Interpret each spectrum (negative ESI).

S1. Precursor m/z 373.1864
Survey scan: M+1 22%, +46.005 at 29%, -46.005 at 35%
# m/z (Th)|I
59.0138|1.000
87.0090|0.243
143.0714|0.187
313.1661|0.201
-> Composition C18H29O8-; not identified further. Confidence 0.98. RT = 8.5 min Collision energy 30.
Peak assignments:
- 313.1661 = C16H25O6- (loss of C2H4O2)
- 143.0714 = C7H11O3-
- 87.0090 = C3H3O3-
- 59.0138 = C2H3O2-

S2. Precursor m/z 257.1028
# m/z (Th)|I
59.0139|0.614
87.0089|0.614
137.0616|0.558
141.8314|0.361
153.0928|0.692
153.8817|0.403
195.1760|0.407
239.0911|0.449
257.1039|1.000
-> Composition C12H17O6-; not identified further. Confidence 0.98. RT = 8.5 min Collision energy 30.
Peak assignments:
- 257.1039 = C12H17O6- (precursor)
- 153.0928 = C9H13O2-
- 137.0616 = C8H9O2-
- 87.0089 = C3H3O3-
- 59.0139 = C2H3O2-

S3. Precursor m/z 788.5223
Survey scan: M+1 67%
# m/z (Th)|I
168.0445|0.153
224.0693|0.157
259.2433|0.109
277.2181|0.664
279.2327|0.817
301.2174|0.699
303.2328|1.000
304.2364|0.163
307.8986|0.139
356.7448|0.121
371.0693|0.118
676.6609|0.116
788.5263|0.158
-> Likely formula C45H76NO8P ([M-H]-, ion C45H75NO8P-). Confidence 0.98. RT = 8.5 min Collision energy 30.
Peak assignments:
- 788.5263 = C45H75NO8P- (precursor)
- 371.0693 = C19H16O6P-
- 303.2328 = C20H31O2-
- 301.2174 = C20H29O2-
- 279.2327 = C18H31O2-
- 277.2181 = C18H29O2-
- 259.2433 = C19H31-
- 224.0693 = C7H15NO5P-
- 168.0445 = C11H6NO-
Structure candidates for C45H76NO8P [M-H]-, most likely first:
- CCC=CCC=CCC=CCC=CCC=CCCCC(=O)OC(COC(=O)CCCCCCCC=CCC=CCCCCC)COP(=O)(O)OCCN(C)C: 0.27
- CCC=CCC=CCC=CCC=CCC=CCCCC(=O)OCC(COP(=O)(O)OCCN(C)C)OC(=O)CCCCCCCC=CCC=CCCCCC: 0.21
- something else: 0.52

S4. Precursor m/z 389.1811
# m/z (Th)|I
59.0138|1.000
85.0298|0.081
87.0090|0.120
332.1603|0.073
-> Composition C18H29O9-; not identified further. Confidence 0.96. RT = 8.5 min Collision energy 30.
Peak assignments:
- 87.0090 = C3H3O3-
- 85.0298 = C4H5O2-
- 59.0138 = C2H3O2-

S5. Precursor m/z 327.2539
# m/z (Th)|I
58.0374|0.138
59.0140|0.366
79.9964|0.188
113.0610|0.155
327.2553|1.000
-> Composition C19H35O4-; not identified further. Confidence 0.94. RT = 8.5 min Collision energy 30.
Peak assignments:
- 327.2553 = C19H35O4- (precursor)
- 113.0610 = C6H9O2-
- 59.0140 = C2H3O2-

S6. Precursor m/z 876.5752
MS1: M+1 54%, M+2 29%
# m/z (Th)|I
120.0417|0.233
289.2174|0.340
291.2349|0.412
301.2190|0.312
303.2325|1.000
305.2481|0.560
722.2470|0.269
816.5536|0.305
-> Level 3: PC 20:3_20:4 | C48H82NO8P | [M+HCOO]-. RT = 8.5 min Collision energy 30.
Peak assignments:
- 816.5536 = C47H79NO8P- (loss of C2H4O2)
- 305.2481 = C20H33O2-
- 303.2325 = C20H31O2-
- 289.2174 = C19H29O2-

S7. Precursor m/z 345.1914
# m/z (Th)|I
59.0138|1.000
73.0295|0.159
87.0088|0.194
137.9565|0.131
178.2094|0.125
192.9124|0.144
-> Composition C17H29O7-; not identified further. Confidence 0.93. RT = 8.5 min Collision energy 30.
Peak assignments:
- 87.0088 = C3H3O3-
- 73.0295 = C3H5O2-
- 59.0138 = C2H3O2-

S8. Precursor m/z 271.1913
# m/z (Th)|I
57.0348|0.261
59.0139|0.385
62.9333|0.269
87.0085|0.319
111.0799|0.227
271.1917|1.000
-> Composition C15H27O4-; not identified further. Confidence 0.94. RT = 8.5 min Collision energy 30.
Peak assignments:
- 271.1917 = C15H27O4- (precursor)
- 87.0085 = C3H3O3-
- 59.0139 = C2H3O2-
- 57.0348 = C3H5O-

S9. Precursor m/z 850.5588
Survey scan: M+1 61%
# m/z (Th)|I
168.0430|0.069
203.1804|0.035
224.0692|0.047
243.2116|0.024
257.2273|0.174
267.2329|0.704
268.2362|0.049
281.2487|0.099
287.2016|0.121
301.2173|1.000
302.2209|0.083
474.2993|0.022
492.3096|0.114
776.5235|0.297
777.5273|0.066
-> Level 3: PC 17:1_20:5 | C45H78NO8P | [M+CH3COO]-. Double-bond positions are not determined. RT = 8.5 min Collision energy 30.
Peak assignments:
- 776.5235 = C44H75NO8P- (loss of C3H6O2)
- 492.3096 = C24H47NO7P-
- 301.2173 = C20H29O2-
- 287.2016 = C19H27O2-
- 281.2487 = C18H33O2-
- 267.2329 = C17H31O2-
- 257.2273 = C19H29-
- 224.0692 = C7H15NO5P-
- 168.0430 = C4H11NO4P-

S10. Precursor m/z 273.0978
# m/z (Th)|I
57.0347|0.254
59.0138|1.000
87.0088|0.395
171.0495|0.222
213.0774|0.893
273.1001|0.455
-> Composition C12H17O7-; not identified further. Confidence 0.99. RT = 8.5 min Collision energy 30.
Peak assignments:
- 273.1001 = C12H17O7- (precursor)
- 213.0774 = C10H13O5- (loss of C2H4O2)
- 87.0088 = C3H3O3-
- 59.0138 = C2H3O2-
- 57.0347 = C3H5O-

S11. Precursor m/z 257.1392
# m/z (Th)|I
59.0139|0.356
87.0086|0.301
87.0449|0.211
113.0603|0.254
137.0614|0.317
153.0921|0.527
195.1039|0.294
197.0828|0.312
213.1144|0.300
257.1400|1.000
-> Composition C13H21O5-; not identified further. Confidence 0.95. RT = 8.5 min Collision energy 30.
Peak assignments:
- 257.1400 = C13H21O5- (precursor)
- 197.0828 = C10H13O4- (loss of C3H8O)
- 153.0921 = C9H13O2-
- 137.0614 = C8H9O2-
- 113.0603 = C6H9O2-
- 87.0449 = C4H7O2-
- 87.0086 = C3H3O3-
- 59.0139 = C2H3O2-

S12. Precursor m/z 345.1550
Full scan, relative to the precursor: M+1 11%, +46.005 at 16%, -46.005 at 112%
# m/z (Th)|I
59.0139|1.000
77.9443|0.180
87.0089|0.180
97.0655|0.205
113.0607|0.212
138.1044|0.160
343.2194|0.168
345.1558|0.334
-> Composition C16H25O8-; not identified further. Confidence 0.97. RT = 8.5 min Collision energy 30.
Peak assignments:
- 345.1558 = C16H25O8- (precursor)
- 113.0607 = C6H9O2-
- 97.0655 = C6H9O-
- 87.0089 = C3H3O3-
- 59.0139 = C2H3O2-

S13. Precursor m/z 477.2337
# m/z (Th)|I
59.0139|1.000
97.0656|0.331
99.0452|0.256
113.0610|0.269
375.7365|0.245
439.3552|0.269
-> Composition C22H37O11-; not identified further. Confidence 0.96. RT = 8.5 min Collision energy 30.
Peak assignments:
- 113.0610 = C6H9O2-
- 99.0452 = C5H7O2-
- 97.0656 = C6H9O-
- 59.0139 = C2H3O2-

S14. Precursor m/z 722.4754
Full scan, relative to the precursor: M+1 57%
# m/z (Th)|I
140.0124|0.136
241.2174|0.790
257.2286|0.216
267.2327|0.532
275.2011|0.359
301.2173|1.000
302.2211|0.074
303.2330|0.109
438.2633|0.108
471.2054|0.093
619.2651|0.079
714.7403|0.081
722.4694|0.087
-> Fragments are those of a phosphatidylethanolamine. Mass fits PE 35:5, C40H70NO8P, as [M-H]-. RT = 8.5 min Collision energy 30.
Peak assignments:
- 722.4694 = C40H69NO8P- (precursor)
- 438.2633 = C20H41NO7P-
- 303.2330 = C20H31O2-
- 301.2173 = C20H29O2-
- 275.2011 = C18H27O2-
- 267.2327 = C17H31O2-
- 241.2174 = C15H29O2-
- 140.0124 = C2H7NO4P-

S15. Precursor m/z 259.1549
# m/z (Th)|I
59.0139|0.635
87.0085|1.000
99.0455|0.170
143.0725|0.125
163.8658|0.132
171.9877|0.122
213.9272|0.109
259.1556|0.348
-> Composition C13H23O5-; not identified further. Confidence 1.00. RT = 8.5 min Collision energy 30.
Peak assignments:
- 259.1556 = C13H23O5- (precursor)
- 99.0455 = C5H7O2-
- 87.0085 = C3H3O3-
- 59.0139 = C2H3O2-

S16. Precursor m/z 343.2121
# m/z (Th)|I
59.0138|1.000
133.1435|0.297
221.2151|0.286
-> Composition C18H31O6-; not identified further. Confidence 0.94. RT = 8.5 min Collision energy 30.
Peak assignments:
- 59.0138 = C2H3O2-

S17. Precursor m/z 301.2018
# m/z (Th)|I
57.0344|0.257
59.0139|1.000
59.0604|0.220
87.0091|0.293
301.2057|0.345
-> Composition C16H29O5-; not identified further. Confidence 0.95. RT = 8.5 min Collision energy 30.
Peak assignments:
- 87.0091 = C3H3O3-
- 59.0139 = C2H3O2-
- 57.0344 = C3H5O-

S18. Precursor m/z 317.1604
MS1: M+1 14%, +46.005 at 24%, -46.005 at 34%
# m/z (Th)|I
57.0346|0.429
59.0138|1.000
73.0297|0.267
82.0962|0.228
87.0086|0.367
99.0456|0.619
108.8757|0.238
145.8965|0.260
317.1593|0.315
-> Composition C15H25O7-; not identified further. Confidence 0.92. RT = 8.6 min Collision energy 30.
Peak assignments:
- 317.1593 = C15H25O7- (precursor)
- 99.0456 = C5H7O2-
- 87.0086 = C3H3O3-
- 73.0297 = C3H5O2-
- 59.0138 = C2H3O2-
- 57.0346 = C3H5O-

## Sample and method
Organism or sample type: Caenorhabditis elegans
Acquired on: Thermo Orbitrap ID-X Tribrid
Method: negative mode lipidomics, C18
Material: whole worms (day 1 adults)
Genotype: wild type
Time: day 1 adult
Medium: NGM plates with OP50, 51 mM NaCl
This injection: sample source: C.Elegans tissue
Dataset: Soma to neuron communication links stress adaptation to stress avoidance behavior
